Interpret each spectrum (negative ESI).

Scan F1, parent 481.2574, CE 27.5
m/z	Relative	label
78.9578	477
152.9949	682
171.0055	203
227.0324	49	C6H12O7P-
245.0429	1000	C6H14O8P-
253.2170	579	C16H29O2-
254.2212	54
481.2571	364	C22H42O9P- precursor
-> Lipid: LPG 16:1 (C22H43O9P, [M-H]-).

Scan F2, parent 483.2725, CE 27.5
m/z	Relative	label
78.9577	58
152.9949	136
255.2327	1000	C16H31O2-
256.2362	98
483.2727	249	C22H44O9P- precursor
-> Lipid: LPG 16:0 (C22H45O9P, [M-H]-).

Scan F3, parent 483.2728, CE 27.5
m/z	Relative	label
78.9578	109
152.9951	155	C3H6O5P-
255.2329	1000	C16H31O2-
256.2363	80
483.2732	291	C22H44O9P- precursor
-> lysophosphatidylglycerol; LPG 16:0; C22H45O9P; [M-H]-.

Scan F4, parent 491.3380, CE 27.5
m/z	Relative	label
385.3478	197	C27H45O-
403.3585	40	C27H47O2- (loss of C2O4)
429.3373	477	C28H45O3- (loss of CH2O3)
430.3410	105
447.3479	1000	C28H47O4- (loss of CO2)
448.3517	179
473.3276	66	C29H45O5- (loss of H2O)
491.3382	151	C29H47O6- precursor
-> C29H47O6-; most likely C29H48O6 as [M-H]-. No structure assigned.

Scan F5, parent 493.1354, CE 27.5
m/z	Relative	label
59.0126	73
109.0284	120
121.0285	96
123.0445	55	C7H7O2-
138.0313	293
139.0393	118	C7H7O3-
149.0235	672
153.0549	621
165.0185	234	C8H5O4-
166.0262	133
179.0344	162	C9H7O4-
181.0501	233	C9H9O4-
193.0136	376	C9H5O5-
207.0298	137	C10H7O5-
287.0924	85	C16H15O5-
303.0873	1000	C16H15O6-
304.0909	90
313.0722	144	C17H13O6-
331.0817	112	C17H15O7-
465.1398	642	C22H25O11- (loss of CO)
466.1418	78
493.1358	153	C23H25O12- precursor
-> Ion formula C23H25O12-; adduct and structure open. Likely class: Flavonoids.

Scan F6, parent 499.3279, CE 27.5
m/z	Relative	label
59.0126	26
183.1384	141	C11H19O2-
195.1384	446	C12H19O2-
196.1418	37
211.1334	570	C12H19O3-
212.1367	31
213.1491	168	C12H21O3-
315.2695	54	C22H35O-
359.2586	64
377.2694	85	C23H37O4-
407.2804	138	C24H39O5- (loss of C3H8O3)
425.2909	557	C24H41O6- (loss of C3H6O2)
426.2946	79
499.3277	1000	C27H47O8- precursor
-> Ion formula C27H47O8-; adduct and structure open.

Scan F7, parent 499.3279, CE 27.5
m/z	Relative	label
59.0124	29
183.1384	171	C11H19O2-
195.1384	437	C12H19O2-
196.1417	26
211.1334	518	C12H19O3-
212.1371	22
213.1490	154	C12H21O3-
315.2686	43	C22H35O-
359.2588	44
377.2690	77	C23H37O4-
395.2790	23
407.2801	143	C24H39O5- (loss of C3H8O3)
425.2910	530	C24H41O6- (loss of C3H6O2)
426.2955	73
499.3282	1000	C27H47O8- precursor
-> Ion formula C27H47O8-; adduct and structure open.

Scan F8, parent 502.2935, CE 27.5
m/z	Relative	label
78.9578	276
224.0689	112	C7H15NO5P-
277.2172	1000	C18H29O2-
278.2206	110
502.2940	249	C25H45NO7P- precursor
-> C25H45NO7P-; most likely C25H46NO7P as [M-H]-. No structure assigned. Likely class: Glycerophospholipids.
Structure candidates for C25H46NO7P [M-H]-, most likely first: CCC=CCC=CCC=CCCCCCCCC(=O)OCC(O)COP(=O)(O)OCCN(C)C: 0.43; none of these: 0.57

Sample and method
Species named by the depositors: Polygonatum cyrtonema
Instrument: Q Exactive
Title: Reference metabolome of Polygonatum cyrtonema, several tissues, redundant spectra removed
